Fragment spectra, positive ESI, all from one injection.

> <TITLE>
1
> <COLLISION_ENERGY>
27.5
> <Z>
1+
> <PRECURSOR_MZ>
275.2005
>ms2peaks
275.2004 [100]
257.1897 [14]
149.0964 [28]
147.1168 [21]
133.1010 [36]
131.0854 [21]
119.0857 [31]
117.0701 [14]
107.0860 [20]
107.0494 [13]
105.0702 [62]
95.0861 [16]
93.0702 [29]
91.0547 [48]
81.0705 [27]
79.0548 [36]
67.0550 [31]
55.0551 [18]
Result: FA 18:4;O, C18H28O3, [M+H-H2O]+ (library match). Only the carbons, unsaturation and extra oxygens of the chain are known. Belongs to fatty acid.
Fragment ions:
55.0551 C4H7+
67.0550 C5H7+
79.0548 C6H7+
81.0705 C6H9+
91.0547 C7H7+
93.0702 C7H9+
95.0861 C7H11+
105.0702 C8H9+
107.0494 C7H7O+
107.0860 C8H11+
117.0701 C9H9+
119.0857 C9H11+
131.0854 C10H11+
133.1010 C10H13+
147.1168 C11H15+
149.0964 C10H13O+
257.1897 C18H25O+ loss of H2O
275.2004 C18H27O2+ (precursor)

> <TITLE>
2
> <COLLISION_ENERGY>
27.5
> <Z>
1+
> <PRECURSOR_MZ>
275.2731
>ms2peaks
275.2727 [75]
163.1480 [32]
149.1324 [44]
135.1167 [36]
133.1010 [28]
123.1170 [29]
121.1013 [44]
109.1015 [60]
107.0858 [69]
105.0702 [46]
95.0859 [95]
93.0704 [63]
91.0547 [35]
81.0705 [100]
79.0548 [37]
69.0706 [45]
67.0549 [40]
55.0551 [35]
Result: The ion is best explained as C20H35+.
Fragment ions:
55.0551 C4H7+
67.0549 C5H7+
69.0706 C5H9+
79.0548 C6H7+
81.0705 C6H9+
91.0547 C7H7+
93.0704 C7H9+
95.0859 C7H11+
105.0702 C8H9+
107.0858 C8H11+
109.1015 C8H13+
121.1013 C9H13+
123.1170 C9H15+
133.1010 C10H13+
135.1167 C10H15+
149.1324 C11H17+
163.1480 C12H19+
275.2727 C20H35+ (precursor)

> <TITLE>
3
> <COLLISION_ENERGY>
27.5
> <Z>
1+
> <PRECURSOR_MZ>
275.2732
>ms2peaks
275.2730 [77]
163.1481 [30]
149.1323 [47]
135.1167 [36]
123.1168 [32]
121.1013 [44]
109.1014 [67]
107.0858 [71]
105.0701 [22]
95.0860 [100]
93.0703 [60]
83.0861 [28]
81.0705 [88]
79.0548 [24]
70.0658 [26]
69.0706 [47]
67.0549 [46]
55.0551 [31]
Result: Level 4: C20H35+.
Fragment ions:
55.0551 C4H7+
67.0549 C5H7+
69.0706 C5H9+
79.0548 C6H7+
81.0705 C6H9+
83.0861 C6H11+
93.0703 C7H9+
95.0860 C7H11+
105.0701 C8H9+
107.0858 C8H11+
109.1014 C8H13+
121.1013 C9H13+
123.1168 C9H15+
135.1167 C10H15+
149.1323 C11H17+
163.1481 C12H19+
275.2730 C20H35+ (precursor)

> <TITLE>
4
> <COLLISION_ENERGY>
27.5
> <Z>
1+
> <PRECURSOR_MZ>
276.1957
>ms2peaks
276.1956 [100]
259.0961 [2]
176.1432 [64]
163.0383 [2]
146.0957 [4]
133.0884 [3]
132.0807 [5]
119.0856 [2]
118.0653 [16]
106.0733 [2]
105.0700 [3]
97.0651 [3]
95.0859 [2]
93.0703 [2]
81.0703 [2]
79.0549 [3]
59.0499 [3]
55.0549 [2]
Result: Ion formula C17H26NO2+; adduct and structure open.
Fragment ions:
59.0499 C3H7O+
79.0549 C6H7+
97.0651 C6H9O+
105.0700 C8H9+
118.0653 C8H8N+
132.0807 C9H10N+
146.0957 C10H12N+
176.1432 C12H18N+
276.1956 C17H26NO2+ (precursor)

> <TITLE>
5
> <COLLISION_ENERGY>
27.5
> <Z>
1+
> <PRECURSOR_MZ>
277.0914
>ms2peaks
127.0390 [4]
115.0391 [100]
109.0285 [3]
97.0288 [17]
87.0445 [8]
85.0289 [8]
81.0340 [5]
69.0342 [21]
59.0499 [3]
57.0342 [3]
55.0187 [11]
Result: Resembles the [M+H]+ spectrum of 2-methyl-3-[(2S,3R,4S,5S,6R)-3,4,5-trihydroxy-6-(hydroxymethyl)oxan-2-yl]oxypyran-4-one (Cc1occc(=O)c1OC1OC(CO)C(O)C(O)C1O, m/z 289.0918); the precursor differs by -C. Likely C11H16O8, observed as [M+H]+. The formula is firmer than the structure. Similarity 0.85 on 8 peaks.
Fragment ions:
55.0187 C3H3O+
57.0342 C3H5O+
69.0342 C4H5O+
81.0340 C5H5O+
85.0289 C4H5O2+
97.0288 C5H5O2+
109.0285 C6H5O2+
115.0391 C5H7O3+
127.0390 C6H7O3+

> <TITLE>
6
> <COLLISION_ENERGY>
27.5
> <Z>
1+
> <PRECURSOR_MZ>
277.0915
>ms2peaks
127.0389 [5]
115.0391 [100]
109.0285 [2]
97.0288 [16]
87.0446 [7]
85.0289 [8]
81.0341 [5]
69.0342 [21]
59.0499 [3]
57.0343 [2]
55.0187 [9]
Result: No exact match. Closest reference: 2-methyl-3-[(2S,3R,4S,5S,6R)-3,4,5-trihydroxy-6-(hydroxymethyl)oxan-2-yl]oxypyran-4-one, Cc1occc(=O)c1OC1OC(CO)C(O)C(O)C1O ([M+H]+ 289.0918), shifted by -12.0000 (-C). So [M+H]+ of C11H16O8. The link is tentative. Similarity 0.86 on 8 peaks.
Fragment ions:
55.0187 C3H3O+
57.0343 C3H5O+
69.0342 C4H5O+
81.0341 C5H5O+
85.0289 C4H5O2+
97.0288 C5H5O2+
109.0285 C6H5O2+
115.0391 C5H7O3+
127.0389 C6H7O3+

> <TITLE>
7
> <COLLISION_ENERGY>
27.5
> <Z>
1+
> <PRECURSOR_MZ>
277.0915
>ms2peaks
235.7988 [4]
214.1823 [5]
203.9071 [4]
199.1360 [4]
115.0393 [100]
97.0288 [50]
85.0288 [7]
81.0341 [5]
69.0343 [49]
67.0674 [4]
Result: Likely formula C11H16O8 ([M+H]+, ion C11H17O8+).
Fragment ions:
69.0343 C4H5O+
81.0341 C5H5O+
85.0288 C4H5O2+
97.0288 C5H5O2+
115.0393 C5H7O3+
Structure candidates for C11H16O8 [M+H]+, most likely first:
0.44 Ranunculin, O=C1C=CC(COC2OC(CO)C(O)C(O)C2O)O1
0.06 Siphonoside, O=C1C=C(COC2OC(CO)C(O)C(O)C2O)CO1
0.06 O=C1C=CC(OC2OC(CO)C(O)C(O)C2O)CO1
0.05 CC1=CC(OC2OC(CO)C(O)C(O)C2O)OC1=O (in silico)
0.39 other

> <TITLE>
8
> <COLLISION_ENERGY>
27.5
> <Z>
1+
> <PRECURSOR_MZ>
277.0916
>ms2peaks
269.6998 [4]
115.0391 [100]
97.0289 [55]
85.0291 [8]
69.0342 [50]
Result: Likely formula C11H16O8 ([M+H]+, ion C11H17O8+).
Fragment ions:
69.0342 C4H5O+
85.0291 C4H5O2+
97.0289 C5H5O2+
115.0391 C5H7O3+
Structure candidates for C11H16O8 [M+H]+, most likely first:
0.44 Ranunculin, O=C1C=CC(COC2OC(CO)C(O)C(O)C2O)O1
0.06 Siphonoside, O=C1C=C(COC2OC(CO)C(O)C(O)C2O)CO1
0.06 O=C1C=CC(OC2OC(CO)C(O)C(O)C2O)CO1
0.05 CC1=CC(OC2OC(CO)C(O)C(O)C2O)OC1=O (in silico)
0.39 other

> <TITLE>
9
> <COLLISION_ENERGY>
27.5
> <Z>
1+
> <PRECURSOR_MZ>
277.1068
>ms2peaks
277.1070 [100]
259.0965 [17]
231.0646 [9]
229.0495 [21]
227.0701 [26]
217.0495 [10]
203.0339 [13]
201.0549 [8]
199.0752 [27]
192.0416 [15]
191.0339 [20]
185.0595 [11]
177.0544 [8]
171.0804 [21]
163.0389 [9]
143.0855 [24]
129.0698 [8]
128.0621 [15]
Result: Ion formula C15H17O5+; adduct and structure open.
Fragment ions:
128.0621 C10H8+•
129.0698 C10H9+
143.0855 C11H11+
163.0389 C9H7O3+
171.0804 C12H11O+
177.0544 C10H9O3+
185.0595 C12H9O2+ loss of C3H8O3
191.0339 C10H7O4+ loss of C5H10O
192.0416 C10H8O4+•
199.0752 C13H11O2+ loss of C2H6O3
201.0549 C12H9O3+ loss of C3H8O2
203.0339 C11H7O4+ loss of C4H10O
217.0495 C12H9O4+ loss of C3H8O
227.0701 C14H11O3+ loss of CH6O2
229.0495 C13H9O4+ loss of C2H8O
231.0646 C13H11O4+ loss of C2H6O
259.0965 C15H15O4+ loss of H2O
277.1070 C15H17O5+ (precursor)

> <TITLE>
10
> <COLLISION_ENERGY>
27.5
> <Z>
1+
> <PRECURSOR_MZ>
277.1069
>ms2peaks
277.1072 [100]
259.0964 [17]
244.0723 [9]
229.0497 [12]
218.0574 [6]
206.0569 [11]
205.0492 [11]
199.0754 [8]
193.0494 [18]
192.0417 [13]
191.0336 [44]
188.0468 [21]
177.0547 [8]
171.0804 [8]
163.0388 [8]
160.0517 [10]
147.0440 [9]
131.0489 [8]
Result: Likely formula C15H16O5 ([M+H]+, ion C15H17O5+). Class: Coumarins and derivatives.
Fragment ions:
131.0489 C9H7O+
147.0440 C9H7O2+
160.0517 C10H8O2+•
163.0388 C9H7O3+
171.0804 C12H11O+
177.0547 C10H9O3+
188.0468 C11H8O3+•
191.0336 C10H7O4+ loss of C5H10O
192.0417 C10H8O4+•
193.0494 C10H9O4+ loss of C5H8O
199.0754 C13H11O2+ loss of C2H6O3
205.0492 C11H9O4+ loss of C4H8O
206.0569 C11H10O4+•
218.0574 C12H10O4+•
229.0497 C13H9O4+ loss of C2H8O
244.0723 C14H12O4+•
259.0964 C15H15O4+ loss of H2O
277.1072 C15H17O5+ (precursor)

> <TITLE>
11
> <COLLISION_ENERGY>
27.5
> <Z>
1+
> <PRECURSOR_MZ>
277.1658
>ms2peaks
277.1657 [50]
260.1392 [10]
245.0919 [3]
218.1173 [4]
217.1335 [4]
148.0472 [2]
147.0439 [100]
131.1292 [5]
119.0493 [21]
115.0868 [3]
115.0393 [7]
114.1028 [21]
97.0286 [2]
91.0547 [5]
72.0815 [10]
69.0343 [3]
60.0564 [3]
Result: [M+H]+, C14H20N4O2, NC(N)=NCCCCNC(=O)C=Cc1ccc(O)cc1, Coumaroyl agmatine [level 2]. Class: Phenylpropanoids and polyketides / Cinnamic acids and derivatives. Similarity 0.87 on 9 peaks.
Fragment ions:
72.0815 C4H10N+
91.0547 C7H7+ benzyl/tropylium
114.1028 C5H12N3+ (piece *CCCCN=C(N)N)
115.0868 C5H11N2O+
119.0493 C8H7O+ (piece *C=Cc1ccc(O)cc1)
131.1292 C5H15N4+ (piece *NCCCCN=C(N)N)
147.0439 C9H7O2+ coumaroyl acylium
217.1335 C13H17N2O+ loss of CH4N2O
218.1173 C13H16NO2+ (piece *CCCCNC(=O)C=Cc1ccc(O)cc1)
260.1392 C14H18N3O2+ loss of NH3
277.1657 C14H21N4O2+ (precursor)

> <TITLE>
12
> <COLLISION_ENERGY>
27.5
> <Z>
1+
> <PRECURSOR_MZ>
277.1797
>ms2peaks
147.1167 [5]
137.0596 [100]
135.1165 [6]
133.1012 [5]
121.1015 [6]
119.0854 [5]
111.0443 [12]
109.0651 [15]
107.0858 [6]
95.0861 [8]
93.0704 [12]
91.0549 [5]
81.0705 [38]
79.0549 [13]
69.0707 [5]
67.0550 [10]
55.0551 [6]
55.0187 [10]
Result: Ion formula C17H25O3+; adduct and structure open.
Fragment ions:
55.0187 C3H3O+
55.0551 C4H7+
67.0550 C5H7+
69.0707 C5H9+
79.0549 C6H7+
81.0705 C6H9+
91.0549 C7H7+
93.0704 C7H9+
95.0861 C7H11+
107.0858 C8H11+
109.0651 C7H9O+
111.0443 C6H7O2+
119.0854 C9H11+
121.1015 C9H13+
133.1012 C10H13+
135.1165 C10H15+
137.0596 C8H9O2+
147.1167 C11H15+

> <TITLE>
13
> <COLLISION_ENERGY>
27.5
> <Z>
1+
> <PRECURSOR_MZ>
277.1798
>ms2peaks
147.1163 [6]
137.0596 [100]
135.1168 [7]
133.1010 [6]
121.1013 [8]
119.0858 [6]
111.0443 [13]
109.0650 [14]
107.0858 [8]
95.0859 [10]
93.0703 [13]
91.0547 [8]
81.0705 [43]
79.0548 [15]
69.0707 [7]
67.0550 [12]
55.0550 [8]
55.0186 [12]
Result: Ion formula C17H25O3+; adduct and structure open.
Fragment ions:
55.0186 C3H3O+
55.0550 C4H7+
67.0550 C5H7+
69.0707 C5H9+
79.0548 C6H7+
81.0705 C6H9+
91.0547 C7H7+
93.0703 C7H9+
95.0859 C7H11+
107.0858 C8H11+
109.0650 C7H9O+
111.0443 C6H7O2+
119.0858 C9H11+
121.1013 C9H13+
133.1010 C10H13+
135.1168 C10H15+
137.0596 C8H9O2+
147.1163 C11H15+

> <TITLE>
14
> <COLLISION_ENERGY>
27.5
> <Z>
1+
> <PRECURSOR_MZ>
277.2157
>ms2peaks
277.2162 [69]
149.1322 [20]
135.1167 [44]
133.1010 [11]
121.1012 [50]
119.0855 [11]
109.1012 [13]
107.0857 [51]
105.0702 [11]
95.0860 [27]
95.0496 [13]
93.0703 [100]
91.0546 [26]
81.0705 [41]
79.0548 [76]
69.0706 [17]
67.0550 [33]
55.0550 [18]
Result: Ion formula C18H29O2+; adduct and structure open.
Fragment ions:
55.0550 C4H7+
67.0550 C5H7+
69.0706 C5H9+
79.0548 C6H7+
81.0705 C6H9+
91.0546 C7H7+
93.0703 C7H9+
95.0496 C6H7O+
95.0860 C7H11+
105.0702 C8H9+
107.0857 C8H11+
109.1012 C8H13+
119.0855 C9H11+
121.1012 C9H13+
133.1010 C10H13+
135.1167 C10H15+
149.1322 C11H17+
277.2162 C18H29O2+ (precursor)

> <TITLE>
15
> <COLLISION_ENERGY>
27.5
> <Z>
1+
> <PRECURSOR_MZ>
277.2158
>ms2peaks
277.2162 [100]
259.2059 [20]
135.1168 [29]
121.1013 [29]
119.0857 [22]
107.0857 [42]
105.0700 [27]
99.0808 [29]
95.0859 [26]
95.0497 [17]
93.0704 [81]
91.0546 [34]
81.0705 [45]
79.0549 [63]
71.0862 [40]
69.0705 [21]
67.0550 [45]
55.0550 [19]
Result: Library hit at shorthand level: FA 18:3;O | C18H30O3 | [M+H-H2O]+. (fatty acid).
Fragment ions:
55.0550 C4H7+
67.0550 C5H7+
69.0705 C5H9+
71.0862 C5H11+
79.0549 C6H7+
81.0705 C6H9+
91.0546 C7H7+
93.0704 C7H9+
95.0497 C6H7O+
95.0859 C7H11+
99.0808 C6H11O+
105.0700 C8H9+
107.0857 C8H11+
119.0857 C9H11+
121.1013 C9H13+
135.1168 C10H15+
277.2162 C18H29O2+ (precursor)

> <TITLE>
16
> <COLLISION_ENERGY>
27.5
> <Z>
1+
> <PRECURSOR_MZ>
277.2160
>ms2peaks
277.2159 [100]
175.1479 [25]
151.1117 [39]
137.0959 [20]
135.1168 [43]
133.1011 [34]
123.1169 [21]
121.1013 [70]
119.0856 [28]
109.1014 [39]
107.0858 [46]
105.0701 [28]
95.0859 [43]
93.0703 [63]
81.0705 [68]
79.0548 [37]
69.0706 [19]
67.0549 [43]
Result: Ion formula C18H29O2+; adduct and structure open.
Fragment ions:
67.0549 C5H7+
69.0706 C5H9+
79.0548 C6H7+
81.0705 C6H9+
93.0703 C7H9+
95.0859 C7H11+
105.0701 C8H9+
107.0858 C8H11+
109.1014 C8H13+
119.0856 C9H11+
121.1013 C9H13+
123.1169 C9H15+
133.1011 C10H13+
135.1168 C10H15+
137.0959 C9H13O+
151.1117 C10H15O+
175.1479 C13H19+
277.2159 C18H29O2+ (precursor)

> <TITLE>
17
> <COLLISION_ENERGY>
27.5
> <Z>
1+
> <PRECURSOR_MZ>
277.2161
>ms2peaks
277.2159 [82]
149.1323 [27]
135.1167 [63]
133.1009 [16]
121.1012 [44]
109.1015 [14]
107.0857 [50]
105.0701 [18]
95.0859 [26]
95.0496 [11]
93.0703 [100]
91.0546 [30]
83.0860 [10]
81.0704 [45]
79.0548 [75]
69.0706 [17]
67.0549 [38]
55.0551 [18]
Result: [M+H-H2O]+ of FA 18:3;O, C18H30O3; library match, given at the level the spectrum supports. Class: fatty acid.
Fragment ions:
55.0551 C4H7+
67.0549 C5H7+
69.0706 C5H9+
79.0548 C6H7+
81.0704 C6H9+
83.0860 C6H11+
91.0546 C7H7+
93.0703 C7H9+
95.0496 C6H7O+
95.0859 C7H11+
105.0701 C8H9+
107.0857 C8H11+
109.1015 C8H13+
121.1012 C9H13+
133.1009 C10H13+
135.1167 C10H15+
149.1323 C11H17+
277.2159 C18H29O2+ (precursor)

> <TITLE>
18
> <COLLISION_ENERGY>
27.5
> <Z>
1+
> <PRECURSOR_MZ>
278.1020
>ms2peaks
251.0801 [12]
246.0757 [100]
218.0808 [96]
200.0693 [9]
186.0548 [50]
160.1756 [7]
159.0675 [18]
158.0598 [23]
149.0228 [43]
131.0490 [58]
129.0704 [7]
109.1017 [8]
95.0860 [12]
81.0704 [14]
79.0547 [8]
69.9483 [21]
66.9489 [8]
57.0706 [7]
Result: Likely formula C14H15NO5 ([M+H]+, ion C14H16NO5+).
Fragment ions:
57.0706 C4H9+
79.0547 C6H7+
81.0704 C6H9+
95.0860 C7H11+
109.1017 C8H13+
129.0704 C10H9+
131.0490 C9H7O+
149.0228 C8H5O3+
158.0598 C10H8NO+
159.0675 C10H9NO+•
186.0548 C11H8NO2+ loss of C3H8O3
218.0808 C12H12NO3+ loss of C2H4O2
246.0757 C13H12NO4+ loss of CH4O
251.0801 C12H13NO5+•

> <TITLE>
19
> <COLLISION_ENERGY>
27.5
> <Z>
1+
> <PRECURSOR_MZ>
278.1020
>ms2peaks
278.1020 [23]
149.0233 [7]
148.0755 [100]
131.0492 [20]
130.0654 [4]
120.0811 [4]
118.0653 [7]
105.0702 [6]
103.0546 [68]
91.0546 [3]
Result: Ion formula probably C14H16NO5+.
Fragment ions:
103.0546 C8H7+
105.0702 C8H9+
118.0653 C8H8N+
131.0492 C9H7O+
148.0755 C9H10NO+
149.0233 C8H5O3+
278.1020 C14H16NO5+ (precursor)

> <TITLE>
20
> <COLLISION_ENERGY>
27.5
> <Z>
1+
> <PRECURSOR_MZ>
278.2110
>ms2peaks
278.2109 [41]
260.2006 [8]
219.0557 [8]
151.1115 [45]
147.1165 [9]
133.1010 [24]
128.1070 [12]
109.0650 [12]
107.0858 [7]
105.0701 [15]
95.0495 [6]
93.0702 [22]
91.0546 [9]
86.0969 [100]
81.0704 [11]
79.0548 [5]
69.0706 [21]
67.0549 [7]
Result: Ion formula C17H28NO2+; adduct and structure open.
Fragment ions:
67.0549 C5H7+
69.0706 C5H9+
79.0548 C6H7+
81.0704 C6H9+
86.0969 C5H12N+
91.0546 C7H7+
93.0702 C7H9+
95.0495 C6H7O+
105.0701 C8H9+
107.0858 C8H11+
109.0650 C7H9O+
128.1070 C7H14NO+
133.1010 C10H13+
147.1165 C11H15+
151.1115 C10H15O+
260.2006 C17H26NO+ loss of H2O
278.2109 C17H28NO2+ (precursor)

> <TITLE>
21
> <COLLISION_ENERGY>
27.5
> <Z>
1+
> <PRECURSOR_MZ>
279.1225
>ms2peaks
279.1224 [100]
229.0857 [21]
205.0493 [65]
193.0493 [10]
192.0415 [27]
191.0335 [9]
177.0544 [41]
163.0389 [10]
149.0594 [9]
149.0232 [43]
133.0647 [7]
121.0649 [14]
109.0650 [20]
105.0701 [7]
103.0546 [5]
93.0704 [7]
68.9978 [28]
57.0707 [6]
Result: Likely formula C15H18O5 ([M+H]+, ion C15H19O5+).
Fragment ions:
57.0707 C4H9+
68.9978 C3HO2+
93.0704 C7H9+
103.0546 C8H7+
105.0701 C8H9+
109.0650 C7H9O+
121.0649 C8H9O+
133.0647 C9H9O+
149.0232 C8H5O3+
149.0594 C9H9O2+
163.0389 C9H7O3+
177.0544 C10H9O3+
191.0335 C10H7O4+ loss of C5H12O
192.0415 C10H8O4+•
193.0493 C10H9O4+ loss of C5H10O
205.0493 C11H9O4+ loss of C4H10O
229.0857 C14H13O3+ loss of CH6O2
279.1224 C15H19O5+ (precursor)

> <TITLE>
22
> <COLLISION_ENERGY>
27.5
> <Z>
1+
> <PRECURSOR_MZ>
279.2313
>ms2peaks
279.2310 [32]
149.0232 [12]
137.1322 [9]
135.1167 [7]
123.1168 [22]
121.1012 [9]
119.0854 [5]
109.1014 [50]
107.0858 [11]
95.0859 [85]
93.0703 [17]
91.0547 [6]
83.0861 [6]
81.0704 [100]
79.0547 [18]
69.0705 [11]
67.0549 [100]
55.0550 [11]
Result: Ion formula C18H31O2+; adduct and structure open. Class: Fatty Acyls.
Fragment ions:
55.0550 C4H7+
67.0549 C5H7+
69.0705 C5H9+
79.0547 C6H7+
81.0704 C6H9+
83.0861 C6H11+
91.0547 C7H7+
93.0703 C7H9+
95.0859 C7H11+
107.0858 C8H11+
109.1014 C8H13+
119.0854 C9H11+
121.1012 C9H13+
123.1168 C9H15+
135.1167 C10H15+
137.1322 C10H17+
279.2310 C18H31O2+ (precursor)

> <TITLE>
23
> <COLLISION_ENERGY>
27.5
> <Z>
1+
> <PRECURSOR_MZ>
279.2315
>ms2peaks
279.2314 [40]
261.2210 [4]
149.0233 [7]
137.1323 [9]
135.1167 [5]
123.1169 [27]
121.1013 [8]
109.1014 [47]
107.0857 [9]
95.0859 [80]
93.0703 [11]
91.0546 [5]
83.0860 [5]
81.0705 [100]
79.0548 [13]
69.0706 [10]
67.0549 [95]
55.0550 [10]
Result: Ion formula C18H31O2+; adduct and structure open. Class: Fatty Acyls.
Fragment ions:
55.0550 C4H7+
67.0549 C5H7+
69.0706 C5H9+
79.0548 C6H7+
81.0705 C6H9+
83.0860 C6H11+
91.0546 C7H7+
93.0703 C7H9+
95.0859 C7H11+
107.0857 C8H11+
109.1014 C8H13+
121.1013 C9H13+
123.1169 C9H15+
135.1167 C10H15+
137.1323 C10H17+
261.2210 C18H29O+ loss of H2O
279.2314 C18H31O2+ (precursor)

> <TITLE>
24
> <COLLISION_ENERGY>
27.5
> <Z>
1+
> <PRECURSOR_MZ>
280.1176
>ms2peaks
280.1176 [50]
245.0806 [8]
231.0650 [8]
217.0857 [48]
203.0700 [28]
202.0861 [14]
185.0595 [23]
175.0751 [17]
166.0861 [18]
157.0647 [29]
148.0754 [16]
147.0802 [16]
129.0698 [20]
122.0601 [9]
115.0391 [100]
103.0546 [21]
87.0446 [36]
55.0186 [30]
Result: Ion formula probably C14H18NO5+.
Fragment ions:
55.0186 C3H3O+
87.0446 C4H7O2+
103.0546 C8H7+
115.0391 C5H7O3+
122.0601 C7H8NO+
129.0698 C10H9+
147.0802 C10H11O+
148.0754 C9H10NO+
157.0647 C11H9O+
166.0861 C9H12NO2+
175.0751 C11H11O2+
185.0595 C12H9O2+ loss of C2H9NO3
202.0861 C12H12NO2+ loss of C2H6O3
203.0700 C12H11O3+ loss of C2H7NO2
217.0857 C13H13O3+ loss of CH5NO2
231.0650 C13H11O4+ loss of CH7NO
245.0806 C14H13O4+ loss of H2O + NH3
280.1176 C14H18NO5+ (precursor)

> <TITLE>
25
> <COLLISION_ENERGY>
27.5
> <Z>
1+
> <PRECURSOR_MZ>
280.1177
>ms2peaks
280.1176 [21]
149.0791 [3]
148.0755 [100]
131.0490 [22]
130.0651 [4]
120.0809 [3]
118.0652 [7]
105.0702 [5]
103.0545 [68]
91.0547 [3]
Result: Ion formula probably C14H18NO5+.
Fragment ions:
103.0545 C8H7+
105.0702 C8H9+
118.0652 C8H8N+
131.0490 C9H7O+
148.0755 C9H10NO+
280.1176 C14H18NO5+ (precursor)

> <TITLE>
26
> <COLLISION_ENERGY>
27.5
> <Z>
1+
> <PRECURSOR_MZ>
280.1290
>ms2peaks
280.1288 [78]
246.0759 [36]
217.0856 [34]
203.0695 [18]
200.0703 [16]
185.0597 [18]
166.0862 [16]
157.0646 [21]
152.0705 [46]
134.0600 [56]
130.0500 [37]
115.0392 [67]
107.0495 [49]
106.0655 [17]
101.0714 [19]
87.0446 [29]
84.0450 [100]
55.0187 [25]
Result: Likely formula C13H17N3O4 ([M+H]+, ion C13H18N3O4+). Class: Carboxylic acids and derivatives.
Fragment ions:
55.0187 C3H3O+
84.0450 C4H6NO+
87.0446 C4H7O2+
101.0714 C4H9N2O+
106.0655 C7H8N+
107.0495 C7H7O+
115.0392 C5H7O3+
130.0500 C5H8NO3+
134.0600 C8H8NO+
152.0705 C8H10NO2+
157.0646 C11H9O+
166.0862 C9H12NO2+
185.0597 C12H9O2+ loss of CH9N3O2
200.0703 C12H10NO2+ loss of CH8N2O2
203.0695 C10H9N3O2+•
280.1288 C13H18N3O4+ (precursor)

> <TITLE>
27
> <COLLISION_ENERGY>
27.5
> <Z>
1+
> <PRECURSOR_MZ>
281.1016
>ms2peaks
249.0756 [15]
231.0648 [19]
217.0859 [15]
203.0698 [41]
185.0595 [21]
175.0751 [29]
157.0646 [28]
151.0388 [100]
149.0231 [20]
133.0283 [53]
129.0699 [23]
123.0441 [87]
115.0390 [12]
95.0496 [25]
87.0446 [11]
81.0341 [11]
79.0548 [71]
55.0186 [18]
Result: Ion formula C14H17O6+; adduct and structure open.
Fragment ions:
55.0186 C3H3O+
79.0548 C6H7+
81.0341 C5H5O+
87.0446 C4H7O2+
95.0496 C6H7O+
115.0390 C5H7O3+
123.0441 C7H7O2+
129.0699 C10H9+
133.0283 C8H5O2+
149.0231 C8H5O3+
151.0388 C8H7O3+
157.0646 C11H9O+
175.0751 C11H11O2+
185.0595 C12H9O2+ loss of C2H8O4
203.0698 C12H11O3+ loss of C2H6O3
217.0859 C13H13O3+ loss of CH2O2 + H2O
231.0648 C13H11O4+ loss of CH6O2
249.0756 C13H13O5+ loss of CH4O

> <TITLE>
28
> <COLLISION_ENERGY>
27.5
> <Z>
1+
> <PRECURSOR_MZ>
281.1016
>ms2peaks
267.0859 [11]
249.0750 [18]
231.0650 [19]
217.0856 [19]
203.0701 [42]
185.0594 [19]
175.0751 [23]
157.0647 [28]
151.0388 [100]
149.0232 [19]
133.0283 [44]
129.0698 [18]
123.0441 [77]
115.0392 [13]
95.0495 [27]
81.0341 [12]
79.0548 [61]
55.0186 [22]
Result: Ion formula C14H17O6+; adduct and structure open.
Fragment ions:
55.0186 C3H3O+
79.0548 C6H7+
81.0341 C5H5O+
95.0495 C6H7O+
115.0392 C5H7O3+
123.0441 C7H7O2+
129.0698 C10H9+
133.0283 C8H5O2+
149.0232 C8H5O3+
151.0388 C8H7O3+
157.0647 C11H9O+
175.0751 C11H11O2+
185.0594 C12H9O2+ loss of C2H8O4
203.0701 C12H11O3+ loss of C2H6O3
217.0856 C13H13O3+ loss of CH2O2 + H2O
231.0650 C13H11O4+ loss of CH6O2
249.0750 C13H13O5+ loss of CH4O
267.0859 C13H15O6+ loss of CH2

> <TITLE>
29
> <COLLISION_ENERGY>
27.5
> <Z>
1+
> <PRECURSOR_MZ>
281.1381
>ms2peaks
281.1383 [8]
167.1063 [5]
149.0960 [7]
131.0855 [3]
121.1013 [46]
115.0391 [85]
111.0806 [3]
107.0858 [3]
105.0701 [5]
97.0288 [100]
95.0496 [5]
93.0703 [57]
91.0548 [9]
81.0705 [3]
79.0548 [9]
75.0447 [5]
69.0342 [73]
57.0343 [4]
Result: Ion formula C15H21O5+; adduct and structure open.
Fragment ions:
69.0342 C4H5O+
75.0447 C3H7O2+
79.0548 C6H7+
91.0548 C7H7+
93.0703 C7H9+
95.0496 C6H7O+
97.0288 C5H5O2+
105.0701 C8H9+
115.0391 C5H7O3+
121.1013 C9H13+
149.0960 C10H13O+
167.1063 C10H15O2+
281.1383 C15H21O5+ (precursor)

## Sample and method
Species named by the depositors: Clematis chinensis
Acquired on: Q Exactive
Study: Reference metabolome of Clematis chinensis, several tissues, redundant spectra removed
